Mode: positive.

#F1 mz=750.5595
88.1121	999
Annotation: Unassigned.

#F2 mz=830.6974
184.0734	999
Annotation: Level 3: PC O-40:1 | C48H96NO7P | [M+H]+. Only the total of carbons and double bonds is known.
Annotated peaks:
  184.0734 C5H15NO4P+

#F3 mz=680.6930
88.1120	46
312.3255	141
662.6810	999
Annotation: Ion C44H90NO3+, likely [M+H]+ of C44H89NO3; structure open. Likely class: Sphingolipids. (p = 0.99).
Annotated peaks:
  88.1120 C5H14N+
  312.3255 C20H42NO+
  662.6810 C44H88NO2+ (loss of H2O)

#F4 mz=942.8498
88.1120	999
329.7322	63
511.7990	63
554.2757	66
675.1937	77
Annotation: Ion formula C60H112NO6+; adduct and structure open. Likely class: Glycerolipids. (p = 0.93).

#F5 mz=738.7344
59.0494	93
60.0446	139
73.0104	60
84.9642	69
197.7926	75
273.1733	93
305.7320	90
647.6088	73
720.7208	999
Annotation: Ion C47H96NO4+, likely [M+H]+ of C47H95NO4; structure open. Likely class: Sphingolipids. (p = 0.96).
Annotated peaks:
  59.0494 C3H7O+
  60.0446 C2H6NO+
  720.7208 C47H94NO3+ (loss of H2O)

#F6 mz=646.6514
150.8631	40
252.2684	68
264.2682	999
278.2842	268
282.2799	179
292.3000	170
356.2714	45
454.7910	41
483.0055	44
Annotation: Ion formula C43H84NO2+; adduct and structure open. Likely class: Sphingolipids. (p = 1.00).
Annotated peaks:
  252.2684 C17H34N+
  264.2682 C18H34N+
  278.2842 C19H36N+
  282.2799 C18H36NO+
  292.3000 C20H38N+

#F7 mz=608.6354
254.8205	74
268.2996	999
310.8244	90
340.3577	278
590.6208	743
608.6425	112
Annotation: Ion C40H82NO2+, likely [M+H]+ of C40H81NO2; structure open. (p = 0.99).
Annotated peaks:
  268.2996 C18H38N+
  340.3577 C22H46NO+
Chance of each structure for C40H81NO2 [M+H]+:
  N-[(2S,3R)-3-hydroxyoctadecan-2-yl]docosanamide, CCCCCCCCCCCCCCCCCCCCCC(=O)NC(C)C(O)CCCCCCCCCCCCCCC (0.30)
  CCCCCCCCCCCCCCCCCCCCCC(=O)NC(CO)CCCCCCCCCCCCCCCC (in silico) (0.05)
  not listed (0.65)

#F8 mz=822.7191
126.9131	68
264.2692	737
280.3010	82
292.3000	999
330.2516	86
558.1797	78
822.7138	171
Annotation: Ion C50H96NO7+, likely [M+H-H2O]+ of C50H97NO8; structure open. (p = 0.93).
Annotated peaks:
  264.2692 C18H34N+
  280.3010 C19H38N+
  292.3000 C20H38N+
  822.7138 precursor

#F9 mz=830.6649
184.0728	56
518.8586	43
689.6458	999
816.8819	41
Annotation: Ion formula C47H93NO8P+; adduct and structure open. Likely class: Glycerophospholipids. (p = 1.00).
Annotated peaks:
  184.0728 C5H15NO4P+
  689.6458 C45H85O4+

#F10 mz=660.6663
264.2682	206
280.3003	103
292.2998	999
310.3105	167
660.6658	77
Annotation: Ion formula C44H86NO2+; adduct and structure open. Likely class: Sphingolipids. (p = 1.00).
Annotated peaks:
  264.2682 C18H34N+
  280.3003 C19H38N+
  292.2998 C20H38N+
  310.3105 C20H40NO+
  660.6658 precursor

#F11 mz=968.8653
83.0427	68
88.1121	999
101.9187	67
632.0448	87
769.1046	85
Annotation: Ion formula C62H114NO6+; adduct and structure open. Likely class: Glycerolipids. (p = 0.92).

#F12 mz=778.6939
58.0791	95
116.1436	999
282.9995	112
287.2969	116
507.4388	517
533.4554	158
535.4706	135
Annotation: Ion formula C48H92NO6+; adduct and structure open. Likely class: Glycerolipids. (p = 0.94).
Annotated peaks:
  507.4388 C32H59O4+
  533.4554 C34H61O4+
  535.4706 C34H63O4+

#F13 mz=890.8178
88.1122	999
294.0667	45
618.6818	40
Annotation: Ion formula C56H108NO6+; adduct and structure open. (p = 0.93).

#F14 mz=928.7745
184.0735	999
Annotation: PC 46:1, C54H106NO8P, [M+H]+; phosphatidylcholine by its class-specific fragments. Only the total of carbons and double bonds is known.
Annotated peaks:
  184.0735 C5H15NO4P+

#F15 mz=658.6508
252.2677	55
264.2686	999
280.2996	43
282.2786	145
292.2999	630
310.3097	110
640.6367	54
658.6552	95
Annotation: Ion formula C44H84NO2+; adduct and structure open. Likely class: Sphingolipids. (p = 1.00).
Annotated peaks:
  252.2677 C17H34N+
  264.2686 C18H34N+
  280.2996 C19H38N+
  282.2786 C18H36NO+
  292.2999 C20H38N+
  310.3097 C20H40NO+
  640.6367 C44H82NO+ (loss of H2O)
  658.6552 precursor

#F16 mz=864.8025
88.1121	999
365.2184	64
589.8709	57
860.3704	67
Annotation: Ion formula C54H106NO6+; adduct and structure open. (p = 0.95).

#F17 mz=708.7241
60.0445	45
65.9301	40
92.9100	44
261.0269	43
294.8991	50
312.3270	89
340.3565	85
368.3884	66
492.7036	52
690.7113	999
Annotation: Ion C46H94NO3+, likely [M+H]+ of C46H93NO3; structure open. (p = 0.96).
Annotated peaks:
  60.0445 C2H6NO+
  312.3270 C20H42NO+
  340.3565 C22H46NO+
  368.3884 C24H50NO+
  690.7113 C46H92NO2+ (loss of H2O)

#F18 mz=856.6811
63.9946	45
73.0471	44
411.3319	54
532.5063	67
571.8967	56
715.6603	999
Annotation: phosphatidylethanolamine; PE 44:2; C49H94NO8P; [M+H]+.
Annotated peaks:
  715.6603 C47H87O4+

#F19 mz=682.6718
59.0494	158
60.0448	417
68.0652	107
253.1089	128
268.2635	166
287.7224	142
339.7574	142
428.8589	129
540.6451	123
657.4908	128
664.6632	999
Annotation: Ion C43H88NO4+, likely [M+H]+ of C43H87NO4; structure open. (p = 0.90).
Annotated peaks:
  59.0494 C3H7O+
  60.0448 C2H6NO+
  268.2635 C17H34NO+
  664.6632 C43H86NO3+ (loss of H2O)

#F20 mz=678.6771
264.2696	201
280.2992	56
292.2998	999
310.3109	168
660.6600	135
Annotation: Ion C44H88NO3+, likely [M+H]+ of C44H87NO3; structure open. Likely class: Sphingolipids. (p = 0.98).
Annotated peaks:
  264.2696 C18H34N+
  280.2992 C19H38N+
  292.2998 C20H38N+
  310.3109 C20H40NO+

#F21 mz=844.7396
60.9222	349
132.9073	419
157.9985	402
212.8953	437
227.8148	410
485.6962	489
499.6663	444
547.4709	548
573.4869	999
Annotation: triacylglycerol; TG 50:4; C53H94O6; [M+NH4]+. Only the total of carbons and double bonds is known.
Annotated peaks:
  547.4709 C35H63O4+
  573.4869 C37H65O4+

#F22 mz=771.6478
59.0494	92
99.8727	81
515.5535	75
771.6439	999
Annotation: Ion formula probably C47H88NaO6+.
Annotated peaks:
  59.0494 C3H7O+
  771.6439 precursor

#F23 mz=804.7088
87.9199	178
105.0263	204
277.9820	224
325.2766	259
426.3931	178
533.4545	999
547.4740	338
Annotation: Ion formula C50H94NO6+; adduct and structure open. Likely class: Glycerolipids. (p = 0.98).
Annotated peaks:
  325.2766 C23H35N+•
  426.3931 C26H52NO3+
  533.4545 C34H61O4+
  547.4740 C35H63O4+

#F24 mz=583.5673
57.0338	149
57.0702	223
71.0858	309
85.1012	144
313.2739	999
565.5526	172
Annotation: Ion formula C37H75O4+; adduct and structure open. (p = 1.00).
Annotated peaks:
  57.0338 C3H5O+
  57.0702 C4H9+
  71.0858 C5H11+
  85.1012 C6H13+
  313.2739 C19H37O3+

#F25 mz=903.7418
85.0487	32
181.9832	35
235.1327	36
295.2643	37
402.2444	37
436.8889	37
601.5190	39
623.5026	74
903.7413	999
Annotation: Ion formula probably C57H100NaO6+.
Annotated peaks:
  181.9832 C5H3NaO6+•
  235.1327 C14H19O3+
  295.2643 C19H35O2+
  903.7413 precursor

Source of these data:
Sample origin: Homo sapiens
Mass spectrometer: Thermo Q Exactive Orbitrap
Study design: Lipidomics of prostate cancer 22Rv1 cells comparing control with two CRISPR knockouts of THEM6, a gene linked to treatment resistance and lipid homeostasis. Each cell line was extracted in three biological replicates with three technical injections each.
Sample metadata: genotype: THEM6 knockout 2 (CRISPR); material: prostate cancer cells; extract: butanol-methanol 1:1; strain: 22Rv1; condition: 22rv1_T6_KO2
Title: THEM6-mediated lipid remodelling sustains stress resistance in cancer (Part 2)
